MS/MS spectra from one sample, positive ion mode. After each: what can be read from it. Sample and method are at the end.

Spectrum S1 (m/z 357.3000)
strong (>30%): 265.2543 [C18H33O+] 339.2920 [C21H39O3+]
medium (5-30%): 75.0422 81.0677 95.0828 96.0920 105.0459 109.0982 111.0634 111.0810 [C7H11O+] 118.0868 121.1035 126.1389 128.1118 135.1163 [C10H15+] 149.1317 [C11H17+] 163.1118 [C11H15O+] 163.1474 [C12H19+] 165.1684 167.0418 199.1084 203.1439 219.1128 220.1658 227.1959 247.2442 266.2581 283.2686 285.2844 296.1656 298.1511 312.3250 332.0939 340.2926 342.3231 355.2436
Result: Composition C21H41O4+; not identified further. Retention time: 9.9 min.

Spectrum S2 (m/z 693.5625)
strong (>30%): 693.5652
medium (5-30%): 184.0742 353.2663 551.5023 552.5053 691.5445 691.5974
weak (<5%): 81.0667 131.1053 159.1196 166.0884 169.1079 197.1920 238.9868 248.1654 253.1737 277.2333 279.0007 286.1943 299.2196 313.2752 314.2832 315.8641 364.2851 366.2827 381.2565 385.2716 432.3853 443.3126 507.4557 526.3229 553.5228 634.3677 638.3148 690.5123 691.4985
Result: Unassigned. Retention time: 11.1 min.

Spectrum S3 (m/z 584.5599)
strong (>30%): 566.5496 [C36H72NO3+] 584.5583 [precursor]
medium (5-30%): 100.1214 256.2660 263.2426 264.2681 [C18H34N+] 282.2790 [C18H36NO+] 283.2838 300.2895 [C18H38NO2+] 318.3001 [C18H40NO3+] 497.1967 548.5295 549.5405 566.5014 567.5550 581.3663 582.5468
weak (<5%): 97.0976 137.1309 139.0714 150.1340 247.2350 252.2708 254.2515 272.2368 [C19H30N+] 283.2651 [C18H35O2+] 284.3004 301.2767 343.2865 [C20H39O4+] 529.3676 549.4468 566.4395 578.7745 581.4305 582.3983 582.5135
Result: Composition C36H74NO4+; not identified further. Retention time: 14.3 min.

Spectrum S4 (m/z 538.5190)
strong (>30%): 298.2728 [C18H36NO2+] 538.5200 [precursor]
medium (5-30%): 111.1160 [C8H15+] 262.2554 280.2652 [C18H34NO+] 282.2787 [C18H36NO+] 284.2936 [C18H38NO+] 299.2859 300.2900 [C18H38NO2+] 506.4735 520.5116 [C34H66NO2+] 521.5145 522.4879 [C33H64NO3+] 524.5060 [C33H66NO3+]
weak (<5%): 81.0678 115.0747 [C6H11O2+] 128.1064 [C7H14NO+] 133.0855 146.9751 176.0530 177.1522 226.1252 252.2767 256.2449 268.3042 270.2779 [C17H36NO+] 282.2396 293.1315 297.2464 301.2867 311.2895 355.0630 393.3242 436.3146 535.4348 536.4233
Result: Best ion formula, uncertain: C34H68NO3+. Retention time: 12.8 min.

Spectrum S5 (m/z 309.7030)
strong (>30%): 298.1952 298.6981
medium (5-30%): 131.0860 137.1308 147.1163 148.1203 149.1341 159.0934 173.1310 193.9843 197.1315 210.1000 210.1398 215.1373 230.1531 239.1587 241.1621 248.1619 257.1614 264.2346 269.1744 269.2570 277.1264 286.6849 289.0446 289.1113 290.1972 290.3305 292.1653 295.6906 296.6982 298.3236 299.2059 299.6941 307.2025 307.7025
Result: Not annotated. Retention time: 8.9 min.

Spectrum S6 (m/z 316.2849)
strong (>30%): 299.2581 [C18H35O3+]
medium (5-30%): 81.0697 [C6H9+] 95.0835 97.1004 [C7H13+] 107.0867 [C8H11+] 131.0008 141.1289 253.2517 [C17H33O+] 263.2332 281.2443 299.1984 300.2658 300.3105 303.6890 314.2750
weak (<5%): 101.0572 108.0847 109.1025 110.1015 123.1154 [C9H15+] 125.1357 133.1029 154.1229 [C9H16NO+] 159.1250 161.1308 173.1089 181.1938 187.1472 201.1613 227.8745 265.1155 270.2673 297.1744 299.1576 300.2206 314.3394
Result: C18H38NO3+; most likely C18H34O3 as [M+NH4]+. No structure assigned. Class: Fatty Acyls. Retention time: 8.8 min.
Structure candidates for C18H34O3 [M+NH4]+, most likely first: 10-Oxooctadecanoic acid, CCCCCCCCC(=O)CCCCCCCCC(=O)O, p=27% | FA 18:1+1O, CCCCCCCCC1OC1CCCCCCCC(=O)O, p=5% | other, p=68%

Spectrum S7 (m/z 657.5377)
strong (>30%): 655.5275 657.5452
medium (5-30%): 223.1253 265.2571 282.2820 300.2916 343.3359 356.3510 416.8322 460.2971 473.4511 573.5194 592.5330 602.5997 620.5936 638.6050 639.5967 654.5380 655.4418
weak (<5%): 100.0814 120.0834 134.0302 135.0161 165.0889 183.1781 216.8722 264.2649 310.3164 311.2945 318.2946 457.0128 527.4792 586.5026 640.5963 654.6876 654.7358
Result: Not annotated. Retention time: 13.7 min.

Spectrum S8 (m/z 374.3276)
strong (>30%): 296.2969 [C19H38NO+] 356.3157 [C21H42NO3+] 374.3260 [precursor]
medium (5-30%): 97.1013 [C7H13+] 102.0549 [C4H8NO2+] 137.0850 260.8804 268.2966 278.2882 279.2657 [C19H35O+] 283.2603 284.2633 284.2949 [C18H38NO+] 297.3007 299.2824 300.6794 306.2791 [C20H36NO+] 312.3229 314.3023 315.3007 320.2994 335.1148 338.3095 349.1218 355.2879 357.3180 372.2733 372.3480
weak (<5%): 91.0539 [C7H7+] 99.1155 [C7H15+] 240.2165 250.1819 296.2560 [C18H34NO2+] 320.7141 321.9654 323.1913
Result: Composition C21H44NO4+; not identified further. Retention time: 8.3 min.

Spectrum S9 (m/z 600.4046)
strong (>30%): 184.0744 600.4035 [precursor]
medium (5-30%): 86.0948 104.1055 140.0685 598.4104
weak (<5%): 83.0173 105.1108 146.1029 161.0383 166.1296 177.1628 211.1945 211.9819 243.1464 269.1722 [C15H25O4+] 275.2094 293.1980 318.1493 321.2445 367.3167 386.3158 397.2478 [C22H38O4P+] 400.2237 [C20H35NO5P+] 442.8361 443.3608 471.5699 542.4233 543.8865 566.4067 580.5395 582.3900 [C32H57NO6P+] 597.3268 597.3802 598.4496 598.4866
Result: lysophosphatidylcholine; LPC 24:4; C32H58NO7P; [M+H]+. The chain is known only by its carbons and double bonds. Retention time: 8.8 min.

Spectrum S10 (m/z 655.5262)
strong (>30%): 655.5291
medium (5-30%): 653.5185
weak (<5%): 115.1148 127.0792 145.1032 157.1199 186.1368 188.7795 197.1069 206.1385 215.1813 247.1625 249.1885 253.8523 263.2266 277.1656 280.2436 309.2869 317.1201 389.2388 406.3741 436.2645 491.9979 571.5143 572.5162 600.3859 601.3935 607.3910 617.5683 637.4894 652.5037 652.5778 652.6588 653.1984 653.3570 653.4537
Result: Unknown. Retention time: 12.0 min.

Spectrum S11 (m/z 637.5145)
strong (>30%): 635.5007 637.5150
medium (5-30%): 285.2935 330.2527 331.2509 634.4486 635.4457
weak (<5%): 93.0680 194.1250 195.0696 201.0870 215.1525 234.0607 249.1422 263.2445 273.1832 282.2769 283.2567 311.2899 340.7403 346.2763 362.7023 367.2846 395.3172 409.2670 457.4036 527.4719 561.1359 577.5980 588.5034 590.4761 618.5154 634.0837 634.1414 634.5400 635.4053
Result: No annotation. Retention time: 13.7 min.

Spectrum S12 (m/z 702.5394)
strong (>30%): 184.0727 [C5H15NO4P+] 339.2885 [C21H39O3+] 364.2573 561.5245 [C37H69O3+] 702.5441 [precursor]
medium (5-30%): 125.0002 [C2H6O4P+] 132.1030 [C6H14NO2+] 185.0779 279.2693 [C19H35O+] 287.1953 308.2956 [C20H38NO+] 340.2904 365.2663 [C22H37O4+] 462.2986 [C23H45NO6P+] 562.5163 [C36H68NO3+] 634.4818 [C34H69NO7P+] 699.4672 699.5367 699.5816 700.4899 700.5440
weak (<5%): 107.0833 266.2907 285.0122 341.3005 351.2359 385.2307 399.7711 467.3150 562.4416 565.5143 571.5048 [C38H67O3+] 636.5162 661.4539 699.6457 700.3743
Result: Composition C39H77NO7P+; not identified further. Class: Glycerophospholipids. Retention time: 13.3 min.

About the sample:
Organism or sample type: Mus musculus
Acquired on: maXis
Preparation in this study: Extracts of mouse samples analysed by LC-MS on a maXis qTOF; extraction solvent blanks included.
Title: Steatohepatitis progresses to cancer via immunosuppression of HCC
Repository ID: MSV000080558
